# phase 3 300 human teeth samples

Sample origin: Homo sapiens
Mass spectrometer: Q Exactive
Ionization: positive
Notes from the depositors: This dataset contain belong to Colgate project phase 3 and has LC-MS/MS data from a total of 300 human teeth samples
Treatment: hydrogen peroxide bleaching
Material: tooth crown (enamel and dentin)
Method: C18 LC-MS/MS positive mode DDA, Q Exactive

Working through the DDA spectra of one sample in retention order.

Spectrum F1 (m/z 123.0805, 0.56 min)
high (above 33% of base peak) at m/z 123.0808 [C8H11O+ precursor].
mid (8-33%) at m/z 79.0545 [C6H7+ (C2H4O lost)] 82.0528.
low (below 8%) at m/z 67.0547 [C5H7+ (C3H4O lost)] 72.9376 81.0702 [C6H9+ (C2H2O lost)] 90.9479 95.0495 [C6H7O+ (C2H4 lost)] 95.0858 [C7H11+ (CO lost)] 105.0335.
Assignment: Ion formula C8H11O+; adduct and structure open.

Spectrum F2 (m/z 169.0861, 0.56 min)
high (above 33% of base peak) at m/z 81.0702 [C6H9+ (C3H4O3 lost)] 109.0651 [C7H9O+ (C2H4O2 lost)].
mid (8-33%) at m/z 111.0444 [C6H7O2+ (C3H6O lost)] 123.0807 [C8H11O+ (CH2O2 lost)] 128.9513 128.9715 169.0863 [C9H13O3+ precursor].
low (below 8%) at m/z 91.1274 100.1121 113.9634 127.0761 [C7H11O2+ (C2H2O lost)] 129.9675 141.0916 [C8H13O2+ (CO lost)] 146.0101 147.0063.
Assignment: Ion formula C9H13O3+; adduct and structure open.

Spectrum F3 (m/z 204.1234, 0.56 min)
high (above 33% of base peak) at m/z 109.0651 [C7H9O+ (C2H9NO3 lost)] 169.0862 [C9H13O3+ (H2O + NH3 lost)].
mid (8-33%) at m/z 81.0701 [C6H9+ (C3H9NO4 lost)] 111.0444 [C6H7O2+ (C3H11NO2 lost)] 116.9519 123.0808 [C8H11O+ (CH7NO3 lost)] 134.9625 141.0911 [C8H13O2+ (CH5NO2 lost)].
low (below 8%) at m/z 72.9374 106.8516 127.0754 [C7H11O2+ (C2H7NO2 lost)] 180.9560 181.8874 189.8345.
Assignment: Likely formula C9H14O4 ([M+NH4]+, ion C9H18NO4+).

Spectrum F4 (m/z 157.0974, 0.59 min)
high (above 33% of base peak) at m/z 70.0655 [C4H8N+ (C3H5NO2 lost)] 114.0553 [C5H8NO2+ (C2H5N lost)] 129.1026 [C6H13N2O+ (CO lost)].
mid (8-33%) at m/z 72.0811 [C4H10N+ (C3H3NO2 lost)] 106.9921 110.0606 [C6H8NO+ (CH5NO lost)] 112.0759 [C6H10NO+ (CH3NO lost)] 140.0711 [C7H10NO2+ (NH3 lost)] 157.0972 [C7H13N2O2+ precursor].
low (below 8%) at m/z 84.0809 [C5H10N+ (C2H3NO2 lost)] 98.0602 [C5H8NO+ (C2H5NO lost)] 113.1080 [C6H13N2+ (CO2 lost)] 115.0584 116.0705 [C5H10NO2+ (C2H3N lost)].
Assignment: Ion formula C7H13N2O2+; adduct and structure open.

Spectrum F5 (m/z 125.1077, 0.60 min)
high (above 33% of base peak) at m/z 70.0655 [C4H8N+ (C3H5N lost)] 84.0811 [C5H10N+ (C2H3N lost)] 84.9599.
mid (8-33%) at m/z 55.0549 [C4H7+ (C3H6N2 lost)] 69.0340 69.0702 [C5H9+ (C2H4N2 lost)] 81.0701 [C6H9+ (CH4N2 lost)] 82.0656 [C5H8N+ (C2H5N lost)] 99.0443 99.0916 [C5H11N2+ (C2H2 lost)].
low (below 8%) at m/z 56.0500 [C3H6N+ (C4H7N lost)] 56.9655 68.0498 [C4H6N+ (C3H7N lost)] 71.0608 [C3H7N2+ (C4H6 lost)] 71.0862 [C5H11+ (C2H2N2 lost)] 83.0606 [C4H7N2+ (C3H6 lost)] 85.9634 98.1193 109.0652 110.0605 110.0679 110.0964.
Assignment: Ion formula C7H13N2+; adduct and structure open.

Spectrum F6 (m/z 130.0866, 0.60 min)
high (above 33% of base peak) at m/z 71.0495 [C4H7O+ (C2H5NO lost)] 98.0602 [C5H8NO+ (CH4O lost)] 130.0867 [C6H12NO2+ precursor].
mid (8-33%) at m/z 56.0501 [C3H6N+ (C3H6O2 lost)] 70.0656 [C4H8N+ (C2H4O2 lost)] 72.0811 [C4H10N+ (C2H2O2 lost)] 84.0810 [C5H10N+ (CH2O2 lost)] 85.0649 [C5H9O+ (CH3NO lost)] 99.0442 [C5H7O2+ (CH5N lost)] 113.0600 [C6H9O2+ (NH3 lost)].
low (below 8%) at m/z 55.0183 [C3H3O+ (C3H9NO lost)] 55.0547 [C4H7+ (C2H5NO2 lost)] 59.0497 [C3H7O+ (C3H5NO lost)] 88.0760 [C4H10NO+ (C2H2O lost)] 88.9527 89.9400 97.0077 98.0965 112.0761 [C6H10NO+ (H2O lost)].
Assignment: Ion formula C6H12NO2+; adduct and structure open.

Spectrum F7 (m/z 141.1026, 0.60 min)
high (above 33% of base peak) at m/z 99.0919 [C5H11N2+ (C2H2O lost)].
mid (8-33%) at m/z 82.0654 [C5H8N+ (C2H5NO lost)] 85.0762 [C4H9N2+ (C3H4O lost)] 98.0605 [C5H8NO+ (C2H5N lost)] 110.0603 [C6H8NO+ (CH5N lost)] 113.9640.
low (below 8%) at m/z 70.0655 [C4H8N+ (C3H5NO lost)] 96.0809 [C6H10N+ (CH3NO lost)] 100.0757 [C5H10NO+ (C2H3N lost)] 124.0763 [C7H10NO+ (NH3 lost)] 141.1026 [C7H13N2O+ precursor].
Assignment: Ion formula C7H13N2O+; adduct and structure open.

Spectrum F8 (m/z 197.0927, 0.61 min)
high (above 33% of base peak) at m/z 197.0927 [C9H13N2O3+ precursor].
mid (8-33%) at m/z 70.0656 [C4H8N+ (C5H5NO3 lost)] 151.0869 [C8H11N2O+ (CH2O2 lost)] 169.0975 [C8H13N2O2+ (CO lost)] 179.0818 [C9H11N2O2+ (H2O lost)] 179.1179.
low (below 8%) at m/z 72.0810 [C4H10N+ (C5H3NO3 lost)] 84.0811 [C5H10N+ (C4H3NO3 lost)] 86.0966 96.0808 [C6H10N+ (C3H3NO3 lost)] 98.0602 [C5H8NO+ (C4H5NO2 lost)] 100.0395 [C4H6NO2+ (C5H7NO lost)] 100.0760 [C5H10NO+ (C4H3NO2 lost)] 127.0869 [C6H11N2O+ (C3H2O2 lost)] 138.0922 [C8H12NO+ (CHNO2 lost)] 139.0869 [C7H11N2O+ (C2H2O2 lost)] 151.1233 152.0703 [C8H10NO2+ (CH3NO lost)] 153.1022 [C8H13N2O+ (CO2 lost)] 165.1020 180.1021 180.1214.
Assignment: Ion formula C9H13N2O3+; adduct and structure open.

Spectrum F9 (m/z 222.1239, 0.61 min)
high (above 33% of base peak) at m/z 120.0811 [C8H10N+ (C3H6N2O2 lost)].
mid (8-33%) at m/z 70.0655 [C4H8N+ (C7H8N2O2 lost)] 177.1027 [C10H13N2O+ (CH3NO lost)] 222.1255 [C11H16N3O2+ precursor].
low (below 8%) at m/z 205.0978 [C11H13N2O2+ (NH3 lost)] 205.1345.
Assignment: Ion formula C11H16N3O2+; adduct and structure open. Likely class: Carboxylic acids and derivatives.

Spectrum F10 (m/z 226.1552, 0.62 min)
high (above 33% of base peak) at m/z 70.0655 [C4H8N+ (C7H12N2O2 lost)] 226.1553 [C11H20N3O2+ precursor].
mid (8-33%) at m/z 84.0448 [C4H6NO+ (C7H14N2O lost)] 86.0966 [C5H12N+ (C6H8N2O2 lost)] 112.0758 [C6H10NO+ (C5H10N2O lost)] 113.0712 [C5H9N2O+ (C6H11NO lost)] 116.0708 [C5H10NO2+ (C6H10N2 lost)] 124.0763 [C7H10NO+ (C4H10N2O lost)] 127.0869 [C6H11N2O+ (C5H9NO lost)] 140.0709 [C7H10NO2+ (C4H10N2 lost)] 141.1026 [C7H13N2O+ (C4H7NO lost)] 181.0976 [C9H13N2O2+ (C2H7N lost)] 181.1337 [C10H17N2O+ (CH3NO lost)] 209.0926.
low (below 8%) at m/z 68.0499 [C4H6N+ (C7H14N2O2 lost)] 84.0810 [C5H10N+ (C6H10N2O2 lost)] 86.0600 [C4H8NO+ (C7H12N2O lost)] 98.0602 [C5H8NO+ (C6H12N2O lost)] 152.0710 [C8H10NO2+ (C3H10N2 lost)] 167.1183 [C9H15N2O+ (C2H5NO lost)] 198.1604 [C10H20N3O+ (CO lost)] 209.1286 [C11H17N2O2+ (NH3 lost)].
Assignment: Ion formula C11H20N3O2+; adduct and structure open.

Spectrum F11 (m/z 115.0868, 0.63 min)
high (above 33% of base peak) at m/z 72.0811 [C4H10N+ (HNCO lost)] 98.0603 [C5H8NO+ (NH3 lost)] 115.0870 [C5H11N2O+ precursor].
mid (8-33%) at m/z 55.0548 [C4H7+ (CH4N2O lost)] 70.0654 [C4H8N+ (CH3NO lost)] 73.0400 [C2H5N2O+ (C3H6 lost)] 98.0966.
low (below 8%) at m/z 69.0703 71.0496 [C4H7O+ (CH4N2 lost)] 86.0603 [C4H8NO+ (CH3N lost)] 96.0805 97.0652 105.8710.
Assignment: Ion formula C5H11N2O+; adduct and structure open.

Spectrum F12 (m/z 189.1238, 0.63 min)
high (above 33% of base peak) at m/z 86.0967 [C5H12N+ (C3H5NO3 lost)] 132.1023 [C6H14NO2+ (C2H3NO lost)] 143.1183 [C7H15N2O+ (CH2O2 lost)].
low (below 8%) at m/z 144.1218.
Assignment: Likely formula C8H16N2O3 ([M+H]+, ion C8H17N2O3+). Likely class: Carboxylic acids and derivatives.
Chance of each structure for C8H16N2O3 [M+H]+: 16% Gly-Ile, CCC(C)C(NC(=O)CN)C(=O)O; 12% Gly-Leu, CC(C)CC(NC(=O)CN)C(=O)O; 72% not listed
